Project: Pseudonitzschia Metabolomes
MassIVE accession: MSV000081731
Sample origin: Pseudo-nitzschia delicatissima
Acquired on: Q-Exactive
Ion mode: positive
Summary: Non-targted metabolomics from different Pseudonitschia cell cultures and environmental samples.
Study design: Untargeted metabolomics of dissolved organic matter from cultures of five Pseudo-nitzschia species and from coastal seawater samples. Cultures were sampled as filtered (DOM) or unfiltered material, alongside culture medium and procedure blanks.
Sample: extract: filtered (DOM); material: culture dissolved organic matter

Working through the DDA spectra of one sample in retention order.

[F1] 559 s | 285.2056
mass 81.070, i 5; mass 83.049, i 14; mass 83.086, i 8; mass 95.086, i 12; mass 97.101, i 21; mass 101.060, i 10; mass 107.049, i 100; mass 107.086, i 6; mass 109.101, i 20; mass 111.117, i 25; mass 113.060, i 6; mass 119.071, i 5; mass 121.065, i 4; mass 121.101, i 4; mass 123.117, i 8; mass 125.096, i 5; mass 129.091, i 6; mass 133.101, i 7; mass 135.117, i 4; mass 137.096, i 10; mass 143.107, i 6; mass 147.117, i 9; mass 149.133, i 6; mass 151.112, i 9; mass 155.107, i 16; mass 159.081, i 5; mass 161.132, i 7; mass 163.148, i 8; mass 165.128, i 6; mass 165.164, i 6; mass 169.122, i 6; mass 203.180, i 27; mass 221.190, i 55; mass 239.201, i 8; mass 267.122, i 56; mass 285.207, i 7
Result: The ion is C16H29O4+.
Fragment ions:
  81.070 = C6H9+
  83.049 = C5H7O+
  83.086 = C6H11+
  95.086 = C7H11+ (loss of C9H18O4)
  97.101 = C7H13+ (loss of C9H16O4)
  101.060 = C5H9O2+ (loss of C11H20O2)
  107.049 = C7H7O+ (loss of C9H22O3)
  107.086 = C8H11+ (loss of C8H18O4)
  109.101 = C8H13+ (loss of C8H16O4)
  111.117 = C8H15+ (loss of C8H14O4)
  113.060 = C6H9O2+ (loss of C10H20O2)
  119.071 = C5H11O3+ (loss of C11H18O)
  121.065 = C8H9O+ (loss of C8H20O3)
  121.101 = C9H13+ (loss of C7H16O4)
  123.117 = C9H15+ (loss of C7H14O4)
  125.096 = C8H13O+ (loss of C8H16O3)
  129.091 = C7H13O2+ (loss of C9H16O2)
  133.101 = C10H13+ (loss of C6H16O4)
  137.096 = C9H13O+ (loss of C7H16O3)
  143.107 = C8H15O2+ (loss of C8H14O2)
  147.117 = C11H15+ (loss of C5H14O4)
  149.133 = C11H17+ (loss of C5H12O4)
  151.112 = C10H15O+ (loss of C6H14O3)
  155.107 = C9H15O2+ (loss of C7H14O2)
  163.148 = C12H19+ (loss of C4H10O4)
  165.128 = C11H17O+ (loss of C5H12O3)
  165.164 = C12H21+ (loss of C4H8O4)
  169.122 = C10H17O2+ (loss of C6H12O2)
  203.180 = C15H23+ (loss of CH6O4)
  221.190 = C15H25O+ (loss of CH2O2 + H2O)
  239.201 = C15H27O2+ (loss of CH2O2)
  285.207 = precursor

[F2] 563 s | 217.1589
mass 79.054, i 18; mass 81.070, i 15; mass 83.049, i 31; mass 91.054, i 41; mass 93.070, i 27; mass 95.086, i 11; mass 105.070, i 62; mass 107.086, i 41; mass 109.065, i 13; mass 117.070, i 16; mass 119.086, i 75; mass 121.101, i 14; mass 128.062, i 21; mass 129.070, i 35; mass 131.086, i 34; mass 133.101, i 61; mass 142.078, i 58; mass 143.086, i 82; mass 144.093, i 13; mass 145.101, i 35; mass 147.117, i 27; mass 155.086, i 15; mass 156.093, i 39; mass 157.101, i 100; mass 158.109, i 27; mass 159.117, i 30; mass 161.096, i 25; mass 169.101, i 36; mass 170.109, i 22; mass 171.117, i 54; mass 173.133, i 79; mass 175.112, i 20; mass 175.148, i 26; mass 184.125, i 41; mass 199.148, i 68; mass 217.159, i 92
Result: The ion is C15H21O+.
Fragment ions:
  79.054 = C6H7+ (loss of C9H14O)
  81.070 = C6H9+ (loss of C9H12O)
  83.049 = C5H7O+ (loss of C10H14)
  91.054 = C7H7+ (loss of C8H14O)
  93.070 = C7H9+ (loss of C8H12O)
  95.086 = C7H11+ (loss of C8H10O)
  105.070 = C8H9+ (loss of C7H12O)
  107.086 = C8H11+ (loss of C7H10O)
  109.065 = C7H9O+ (loss of C8H12)
  117.070 = C9H9+ (loss of C6H12O)
  119.086 = C9H11+ (loss of C6H10O)
  121.101 = C9H13+ (loss of C6H8O)
  128.062 = C10H8+•
  129.070 = C10H9+ (loss of C5H12O)
  131.086 = C10H11+ (loss of C5H10O)
  133.101 = C10H13+ (loss of C5H8O)
  142.078 = C11H10+•
  143.086 = C11H11+ (loss of C4H10O)
  144.093 = C11H12+•
  145.101 = C11H13+ (loss of C4H8O)
  147.117 = C11H15+ (loss of C4H6O)
  155.086 = C12H11+ (loss of C3H10O)
  156.093 = C12H12+•
  157.101 = C12H13+ (loss of C3H8O)
  158.109 = C12H14+•
  159.117 = C12H15+ (loss of C3H6O)
  161.096 = C11H13O+ (loss of C4H8)
  169.101 = C13H13+ (loss of C2H8O)
  170.109 = C13H14+•
  171.117 = C13H15+ (loss of C2H6O)
  173.133 = C13H17+ (loss of C2H4O)
  175.112 = C12H15O+ (loss of C3H6)
  175.148 = C13H19+ (loss of C2H2O)
  184.125 = C14H16+•
  199.148 = C15H19+ (loss of H2O)
  217.159 = precursor

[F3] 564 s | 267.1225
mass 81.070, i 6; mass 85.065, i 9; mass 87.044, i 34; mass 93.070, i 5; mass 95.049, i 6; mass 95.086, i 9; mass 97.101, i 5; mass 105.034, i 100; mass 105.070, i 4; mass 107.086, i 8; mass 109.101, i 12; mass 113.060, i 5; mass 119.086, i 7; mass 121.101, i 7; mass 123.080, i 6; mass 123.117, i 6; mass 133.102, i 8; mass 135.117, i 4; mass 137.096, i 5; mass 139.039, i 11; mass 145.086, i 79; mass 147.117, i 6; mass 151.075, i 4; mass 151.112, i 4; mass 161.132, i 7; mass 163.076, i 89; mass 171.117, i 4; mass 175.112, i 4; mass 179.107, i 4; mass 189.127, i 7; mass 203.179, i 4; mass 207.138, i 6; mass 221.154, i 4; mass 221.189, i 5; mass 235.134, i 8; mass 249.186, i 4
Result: Ion C14H19O5+, likely [M+H]+ of C14H18O5; structure open. Likely class: Benzene and substituted derivatives.
Fragment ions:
  81.070 = C6H9+ (loss of C8H10O5)
  85.065 = C5H9O+ (loss of C9H10O4)
  87.044 = C4H7O2+ (loss of C10H12O3)
  93.070 = C7H9+ (loss of C7H10O5)
  95.049 = C6H7O+ (loss of C8H12O4)
  95.086 = C7H11+ (loss of C7H8O5)
  97.101 = C7H13+ (loss of C7H6O5)
  105.034 = C7H5O+ (loss of C7H14O4)
  105.070 = C8H9+ (loss of C6H10O5)
  107.086 = C8H11+ (loss of C6H8O5)
  109.101 = C8H13+ (loss of C6H6O5)
  113.060 = C6H9O2+ (loss of C8H10O3)
  119.086 = C9H11+ (loss of C5H8O5)
  121.101 = C9H13+ (loss of C5H6O5)
  123.080 = C8H11O+ (loss of C6H8O4)
  123.117 = C9H15+ (loss of C5H4O5)
  133.102 = C10H13+ (loss of C4H6O5)
  137.096 = C9H13O+ (loss of C5H6O4)
  139.039 = C7H7O3+ (loss of C7H12O2)
  145.086 = C7H13O3+ (loss of C7H6O2)
  147.117 = C11H15+ (loss of C3H4O5)
  161.132 = C12H17+ (loss of C2H2O5)
  163.076 = C10H11O2+ (loss of C4H8O3)
  179.107 = C11H15O2+ (loss of C3H4O3)
  189.127 = C13H17O+ (loss of CH2O4)

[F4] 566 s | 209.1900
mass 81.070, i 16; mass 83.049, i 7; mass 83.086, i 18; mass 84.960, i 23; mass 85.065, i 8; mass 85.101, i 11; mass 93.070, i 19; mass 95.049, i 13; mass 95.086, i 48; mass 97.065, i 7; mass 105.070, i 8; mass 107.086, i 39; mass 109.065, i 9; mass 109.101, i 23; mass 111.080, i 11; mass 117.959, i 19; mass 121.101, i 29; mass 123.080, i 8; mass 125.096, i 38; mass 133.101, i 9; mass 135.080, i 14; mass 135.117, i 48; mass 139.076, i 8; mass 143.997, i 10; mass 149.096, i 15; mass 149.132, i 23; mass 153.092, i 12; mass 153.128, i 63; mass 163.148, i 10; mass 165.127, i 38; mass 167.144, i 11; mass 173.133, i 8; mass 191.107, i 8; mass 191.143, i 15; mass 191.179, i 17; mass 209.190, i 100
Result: The ion is C14H25O+.
Fragment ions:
  81.070 = C6H9+ (loss of C8H16O)
  83.049 = C5H7O+ (loss of C9H18)
  83.086 = C6H11+ (loss of C8H14O)
  85.065 = C5H9O+ (loss of C9H16)
  85.101 = C6H13+ (loss of C8H12O)
  93.070 = C7H9+ (loss of C7H16O)
  95.049 = C6H7O+ (loss of C8H18)
  95.086 = C7H11+ (loss of C7H14O)
  97.065 = C6H9O+ (loss of C8H16)
  105.070 = C8H9+ (loss of C6H16O)
  107.086 = C8H11+ (loss of C6H14O)
  109.065 = C7H9O+ (loss of C7H16)
  109.101 = C8H13+ (loss of C6H12O)
  111.080 = C7H11O+ (loss of C7H14)
  121.101 = C9H13+ (loss of C5H12O)
  123.080 = C8H11O+ (loss of C6H14)
  125.096 = C8H13O+ (loss of C6H12)
  135.117 = C10H15+ (loss of C4H10O)
  149.132 = C11H17+ (loss of C3H8O)
  153.128 = C10H17O+ (loss of C4H8)
  163.148 = C12H19+ (loss of C2H6O)
  165.127 = C11H17O+ (loss of C3H8)
  167.144 = C11H19O+ (loss of C3H6)
  191.179 = C14H23+ (loss of H2O)
  209.190 = precursor

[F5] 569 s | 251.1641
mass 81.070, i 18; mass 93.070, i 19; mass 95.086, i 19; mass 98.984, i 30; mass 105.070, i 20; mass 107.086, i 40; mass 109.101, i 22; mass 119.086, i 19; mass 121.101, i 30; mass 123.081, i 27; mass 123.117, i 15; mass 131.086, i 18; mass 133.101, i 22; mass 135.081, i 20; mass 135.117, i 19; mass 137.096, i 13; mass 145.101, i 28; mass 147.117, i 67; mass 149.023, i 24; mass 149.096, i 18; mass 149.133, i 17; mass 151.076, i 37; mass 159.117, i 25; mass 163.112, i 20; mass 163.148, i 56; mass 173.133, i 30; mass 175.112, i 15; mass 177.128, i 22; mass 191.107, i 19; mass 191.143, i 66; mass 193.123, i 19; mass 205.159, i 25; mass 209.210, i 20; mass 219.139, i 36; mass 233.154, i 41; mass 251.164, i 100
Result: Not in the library, but it fragments like Damsin (C=C1C(=O)OC2C1CCC(C)C1CCC(=O)C12C) offset by +2.0157 = +H2. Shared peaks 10, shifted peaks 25. Likely C15H22O3, observed as [M+H]+. The formula is firmer than the structure.
Fragment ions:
  81.070 = C6H9+ (loss of C9H14O3)
  93.070 = C7H9+ (loss of C8H14O3)
  95.086 = C7H11+ (loss of C8H12O3)
  105.070 = C8H9+ (loss of C7H14O3)
  107.086 = C8H11+ (loss of C7H12O3)
  109.101 = C8H13+ (loss of C7H10O3)
  119.086 = C9H11+ (loss of C6H12O3)
  121.101 = C9H13+ (loss of C6H10O3)
  123.081 = C8H11O+ (loss of C7H12O2)
  123.117 = C9H15+ (loss of C6H8O3)
  131.086 = C10H11+ (loss of C5H12O3)
  133.101 = C10H13+ (loss of C5H10O3)
  135.081 = C9H11O+ (loss of C6H12O2)
  135.117 = C10H15+ (loss of C5H8O3)
  137.096 = C9H13O+ (loss of C6H10O2)
  145.101 = C11H13+ (loss of C4H10O3)
  147.117 = C11H15+ (loss of C4H8O3)
  149.096 = C10H13O+ (loss of C5H10O2)
  149.133 = C11H17+ (loss of C4H6O3)
  159.117 = C12H15+ (loss of C3H8O3)
  163.112 = C11H15O+ (loss of C4H8O2)
  163.148 = C12H19+ (loss of C3H4O3)
  173.133 = C13H17+ (loss of C2H6O3)
  175.112 = C12H15O+ (loss of C3H8O2)
  177.128 = C12H17O+ (loss of C3H6O2)
  191.107 = C12H15O2+ (loss of C3H8O)
  191.143 = C13H19O+ (loss of C2H4O2)
  193.123 = C12H17O2+ (loss of C3H6O)
  205.159 = C14H21O+ (loss of CH2O2)
  233.154 = C15H21O2+ (loss of H2O)
  251.164 = precursor
